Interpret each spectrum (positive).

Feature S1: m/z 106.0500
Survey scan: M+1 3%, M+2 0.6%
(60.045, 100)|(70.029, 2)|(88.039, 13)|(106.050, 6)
Best structure, with high confidence: SERINE, NC(CO)C(=O)O (C3H7NO3, [M+H]+). Likely class: Carboxylic acids and derivatives. RT 515 s. CE 30.
Chance of each structure for C3H7NO3 [M+H]+: SERINE, NC(CO)C(=O)O: 92% | not listed: 8%
Fragment ions: 60.045: C2H6NO+ | 88.039: C3H6NO2+ | 106.050: C3H8NO3+ (precursor)

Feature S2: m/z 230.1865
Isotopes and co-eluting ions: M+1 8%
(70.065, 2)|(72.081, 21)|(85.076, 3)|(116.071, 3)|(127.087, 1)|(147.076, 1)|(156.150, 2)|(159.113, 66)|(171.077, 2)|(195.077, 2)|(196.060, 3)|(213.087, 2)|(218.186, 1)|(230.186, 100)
Tentative composition C11H24N3O2+. RT 512 s. CE 30.
Fragment ions: 72.081: C4H10N+ | 85.076: C4H9N2+ | 116.071: C5H10NO2+ | 159.113: C7H15N2O2+ | 230.186: C11H24N3O2+ (precursor)

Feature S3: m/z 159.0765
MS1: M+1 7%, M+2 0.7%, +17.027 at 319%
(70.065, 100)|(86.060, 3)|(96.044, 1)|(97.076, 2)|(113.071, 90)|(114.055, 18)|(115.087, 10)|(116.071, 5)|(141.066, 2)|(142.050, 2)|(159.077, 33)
Ion formula C6H11N2O3+; adduct and structure open. Likely class: Carboxylic acids and derivatives. RT 524 s. CE 30.
Fragment ions: 70.065: C4H8N+ | 113.071: C5H9N2O+ | 114.055: C5H8NO2+ | 115.087: C5H11N2O+ | 116.071: C5H10NO2+ | 159.077: C6H11N2O3+ (precursor)

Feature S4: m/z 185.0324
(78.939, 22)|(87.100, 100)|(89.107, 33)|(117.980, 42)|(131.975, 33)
Not annotated. RT 513 s. CE 30.

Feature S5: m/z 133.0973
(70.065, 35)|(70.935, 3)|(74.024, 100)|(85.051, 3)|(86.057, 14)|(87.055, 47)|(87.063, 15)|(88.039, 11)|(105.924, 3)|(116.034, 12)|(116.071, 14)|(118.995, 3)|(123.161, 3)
Ion formula C5H13N2O2+; adduct and structure open. Likely class: Carboxylic acids and derivatives. RT 523 s. CE 30.
Chance of each structure for C5H12N2O2 [M+H]+: 2,4-diaminopentanoic acid, CC(N)CC(N)C(=O)O: 12% | Ornithine, NCCCC(N)C(=O)O: 4% | not listed: 84%
Fragment ions: 70.065: C4H8N+ | 74.024: C2H4NO2+ | 87.055: C3H7N2O+ | 88.039: C3H6NO2+ | 116.071: C5H10NO2+

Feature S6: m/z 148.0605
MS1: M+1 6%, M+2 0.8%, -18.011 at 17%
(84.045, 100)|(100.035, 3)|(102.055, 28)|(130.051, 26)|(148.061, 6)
Best structure, with high confidence: glutamic acid, NC(CCC(=O)O)C(=O)O (C5H9NO4, [M+H]+). Likely class: Carboxylic acids and derivatives. RT 521 s. CE 30.
Chance of each structure for C5H9NO4 [M+H]+: glutamic acid, NC(CCC(=O)O)C(=O)O: 94% | not listed: 6%
Fragment ions: 84.045: C4H6NO+ | 102.055: C4H8NO2+ | 130.051: C5H8NO3+ | 148.061: C5H10NO4+ (precursor)

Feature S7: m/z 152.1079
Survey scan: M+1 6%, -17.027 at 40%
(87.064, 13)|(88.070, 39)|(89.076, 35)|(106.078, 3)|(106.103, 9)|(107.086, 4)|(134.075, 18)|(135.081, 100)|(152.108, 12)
No annotation. RT 518 s. CE 30.

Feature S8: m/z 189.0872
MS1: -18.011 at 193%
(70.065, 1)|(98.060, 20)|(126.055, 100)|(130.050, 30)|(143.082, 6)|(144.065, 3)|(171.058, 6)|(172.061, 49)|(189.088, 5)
Likely formula C7H12N2O4 ([M+H]+, ion C7H13N2O4+). Likely class: Carboxylic acids and derivatives. RT 513 s. CE 30.
Chance of each structure for C7H12N2O4 [M+H]+: 5-amino-5-oxo-2-(2-oxoethylamino)pentanoic acid, NC(=O)CCC(NCC=O)C(=O)O: 8% | Aceglutamide, CC(=O)NC(CCC(N)=O)C(=O)O: 3% | not listed: 89%
Fragment ions: 98.060: C5H8NO+ | 126.055: C6H8NO2+ | 130.050: C5H8NO3+ | 143.082: C6H11N2O2+ | 172.061: C7H10NO4+ | 189.088: C7H13N2O4+ (precursor)

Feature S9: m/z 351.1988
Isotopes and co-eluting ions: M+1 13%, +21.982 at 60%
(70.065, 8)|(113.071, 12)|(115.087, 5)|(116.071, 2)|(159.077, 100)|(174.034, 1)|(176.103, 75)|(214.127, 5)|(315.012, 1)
Ion formula C12H27N6O6+; adduct and structure open. Likely class: Carboxylic acids and derivatives. RT 522 s. CE 30.
Fragment ions: 70.065: C4H8N+ | 113.071: C5H9N2O+ | 115.087: C5H11N2O+ | 159.077: C6H11N2O3+ | 176.103: C6H14N3O3+

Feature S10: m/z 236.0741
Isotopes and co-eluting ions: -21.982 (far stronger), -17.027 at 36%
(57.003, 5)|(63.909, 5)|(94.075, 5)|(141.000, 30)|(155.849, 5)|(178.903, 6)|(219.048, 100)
Ion formula C12H14NO2S+; adduct and structure open. RT 514 s. CE 30.
Fragment ions: 141.000: C6H5O2S+ | 219.048: C12H11O2S+

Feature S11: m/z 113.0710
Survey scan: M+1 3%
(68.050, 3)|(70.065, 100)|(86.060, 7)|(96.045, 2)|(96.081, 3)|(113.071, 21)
Ion formula C5H9N2O+; adduct and structure open. May be an in-source fragment. RT 522 s. CE 30.
Fragment ions: 70.065: C4H8N+ | 86.060: C4H8NO+ | 113.071: C5H9N2O+ (precursor)

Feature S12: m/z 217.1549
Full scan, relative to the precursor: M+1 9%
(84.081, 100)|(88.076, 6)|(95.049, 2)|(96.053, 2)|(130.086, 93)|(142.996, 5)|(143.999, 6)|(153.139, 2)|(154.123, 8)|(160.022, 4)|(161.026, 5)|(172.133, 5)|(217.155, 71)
Likely formula C10H20N2O3 ([M+H]+, ion C10H21N2O3+). Likely class: Carboxylic acids and derivatives. RT 526 s. CE 30.
Chance of each structure for C10H20N2O3 [M+H]+: 2-amino-6-morpholin-4-ylhexanoic acid, NC(CCCCN1CCOCC1)C(=O)O: 6% | NC(CCCCNCCCC=O)C(=O)O (in silico): 4% | not listed: 90%
Fragment ions: 84.081: C5H10N+ | 88.076: C4H10NO+ | 130.086: C6H12NO2+ | 154.123: C9H16NO+ | 172.133: C9H18NO2+ | 217.155: C10H21N2O3+ (precursor)

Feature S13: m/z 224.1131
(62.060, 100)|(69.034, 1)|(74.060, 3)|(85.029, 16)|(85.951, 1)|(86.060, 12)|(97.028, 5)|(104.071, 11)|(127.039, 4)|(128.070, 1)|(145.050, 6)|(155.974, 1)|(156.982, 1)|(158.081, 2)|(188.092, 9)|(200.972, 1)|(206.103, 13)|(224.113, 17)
Ion formula C8H18NO6+; adduct and structure open. Likely class: Organooxygen compounds. RT 524 s. CE 30.
Fragment ions: 62.060: C2H8NO+ | 85.029: C4H5O2+ | 86.060: C4H8NO+ | 97.028: C5H5O2+ | 104.071: C4H10NO2+ | 127.039: C6H7O3+ | 145.050: C6H9O4+ | 188.092: C8H14NO4+ | 206.103: C8H16NO5+ | 224.113: C8H18NO6+ (precursor)

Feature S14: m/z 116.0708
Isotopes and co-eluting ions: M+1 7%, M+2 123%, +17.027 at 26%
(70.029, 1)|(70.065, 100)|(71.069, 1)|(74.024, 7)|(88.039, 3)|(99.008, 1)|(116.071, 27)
Ion formula C5H10NO2+; adduct and structure open. Likely class: Carboxylic acids and derivatives. May be an in-source fragment. RT 522 s. CE 30.
Fragment ions: 70.065: C4H8N+ | 74.024: C2H4NO2+ | 116.071: C5H10NO2+ (precursor)

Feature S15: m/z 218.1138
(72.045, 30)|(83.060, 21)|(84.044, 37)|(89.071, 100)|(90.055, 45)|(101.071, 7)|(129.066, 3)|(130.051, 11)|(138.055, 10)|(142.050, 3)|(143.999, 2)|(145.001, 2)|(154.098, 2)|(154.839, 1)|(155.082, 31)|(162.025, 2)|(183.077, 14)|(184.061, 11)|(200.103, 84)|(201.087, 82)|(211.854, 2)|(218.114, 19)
Likely formula C8H15N3O4 ([M+H]+, ion C8H16N3O4+). Likely class: Carboxylic acids and derivatives. RT 520 s. CE 30.
Fragment ions: 72.045: C3H6NO+ | 83.060: C4H7N2+ | 84.044: C4H6NO+ | 89.071: C3H9N2O+ | 90.055: C3H8NO2+ | 101.071: C4H9N2O+ | 130.051: C5H8NO3+ | 138.055: C7H8NO2+ | 155.082: C7H11N2O2+ | 183.077: C8H11N2O3+ | 200.103: C8H14N3O3+ | 201.087: C8H13N2O4+ | 218.114: C8H16N3O4+ (precursor)

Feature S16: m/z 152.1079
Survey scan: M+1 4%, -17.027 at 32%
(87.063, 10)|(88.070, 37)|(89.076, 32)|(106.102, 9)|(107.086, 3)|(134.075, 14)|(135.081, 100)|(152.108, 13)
Unassigned. RT 515 s. CE 30.

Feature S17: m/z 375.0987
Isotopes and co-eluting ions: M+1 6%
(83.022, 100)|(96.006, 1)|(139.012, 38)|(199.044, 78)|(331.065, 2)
Ion formula C8H16N8NaO8+; adduct and structure open. Likely class: Carboxylic acids and derivatives. RT 512 s. CE 30.
Fragment ions: 139.012: C3H4N2NaO3+ | 199.044: C4H8N4NaO4+

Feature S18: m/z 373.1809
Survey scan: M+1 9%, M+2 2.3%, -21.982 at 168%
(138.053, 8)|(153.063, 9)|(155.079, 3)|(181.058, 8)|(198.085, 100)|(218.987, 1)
Ion formula C12H26N6NaO6+; adduct and structure open. Likely class: Carboxylic acids and derivatives. RT 522 s. CE 30.
Fragment ions: 138.053: C5H9NNaO2+ | 153.063: C5H10N2NaO2+ | 181.058: C6H10N2NaO3+ | 198.085: C6H13N3NaO3+

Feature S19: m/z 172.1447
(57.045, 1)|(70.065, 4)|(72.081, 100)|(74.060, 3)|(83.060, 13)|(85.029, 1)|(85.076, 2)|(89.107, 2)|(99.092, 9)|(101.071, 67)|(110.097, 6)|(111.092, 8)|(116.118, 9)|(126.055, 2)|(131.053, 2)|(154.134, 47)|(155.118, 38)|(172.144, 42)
Ion formula C8H18N3O+; adduct and structure open. RT 521 s. CE 30.
Fragment ions: 70.065: C4H8N+ | 72.081: C4H10N+ | 83.060: C4H7N2+ | 99.092: C5H11N2+ | 101.071: C4H9N2O+ | 110.097: C7H12N+ | 111.092: C6H11N2+ | 116.118: C5H14N3+ | 154.134: C8H16N3+ | 155.118: C8H15N2O+ | 172.144: C8H18N3O+ (precursor)

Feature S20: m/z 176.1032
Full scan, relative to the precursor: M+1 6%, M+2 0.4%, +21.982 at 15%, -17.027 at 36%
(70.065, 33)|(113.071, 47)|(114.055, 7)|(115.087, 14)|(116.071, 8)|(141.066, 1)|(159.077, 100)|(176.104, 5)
Level 2: Citrulline | C6H13N3O3 | [M+H]+ | N=C(O)NCCCC(N)C(=O)O. Class: Carboxylic acids and derivatives. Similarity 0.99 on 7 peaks. RT 525 s. CE 30.
Fragment ions: 70.065: C4H8N+ | 113.071: C5H9N2O+ | 114.055: C5H8NO2+ | 115.087: C5H11N2O+ | 116.071: C5H10NO2+ (piece *CCCC(N)C(=O)O) | 141.066: C6H9N2O2+ | 159.077: C6H11N2O3+ | 176.104: C6H14N3O3+ (precursor)

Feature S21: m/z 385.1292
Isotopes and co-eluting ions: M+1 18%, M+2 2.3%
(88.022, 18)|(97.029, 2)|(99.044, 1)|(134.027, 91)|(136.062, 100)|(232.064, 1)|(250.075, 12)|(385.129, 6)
[M+H]+ of S-adenosylhomocysteine (C14H20N6O5S); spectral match. Nc1ncnc2c1ncn2C1OC(CSCCC(N)C(=O)O)C(O)C1O. (5-deoxyribonucleosides). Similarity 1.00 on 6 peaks. RT 518 s. CE 30.
Fragment ions: 88.022: C3H6NS+ | 97.029: C5H5O2+ | 99.044: C5H7O2+ | 134.027: C4H8NO2S+ (piece *SCCC(N)C(=O)O) | 136.062: C5H6N5+ protonated adenine | 232.064: C9H14NO4S+ | 250.075: C9H16NO5S+ (piece *C1OC(CSCCC(N)C(=O)O)C(O)C1O) | 385.129: C14H21N6O5S+ (precursor)

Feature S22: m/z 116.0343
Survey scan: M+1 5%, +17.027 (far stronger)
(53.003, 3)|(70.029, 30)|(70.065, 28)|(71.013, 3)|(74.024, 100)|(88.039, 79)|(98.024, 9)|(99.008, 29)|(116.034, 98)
Ion formula C4H6NO3+; adduct and structure open. Likely class: Carboxylic acids and derivatives. RT 516 s. CE 30.
Fragment ions: 70.029: C3H4NO+ | 74.024: C2H4NO2+ | 88.039: C3H6NO2+ | 98.024: C4H4NO2+ | 99.008: C4H3O3+ | 116.034: C4H6NO3+ (precursor)

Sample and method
Organism or sample type: Arabidopsis thaliana
Acquired on: Thermo Q Exactive HF hybrid Orbitrap
Material: plant tissue
Method: HILIC amide, positive mode
Title: Arabidopsis Nit1 knockout metabolomics
Repository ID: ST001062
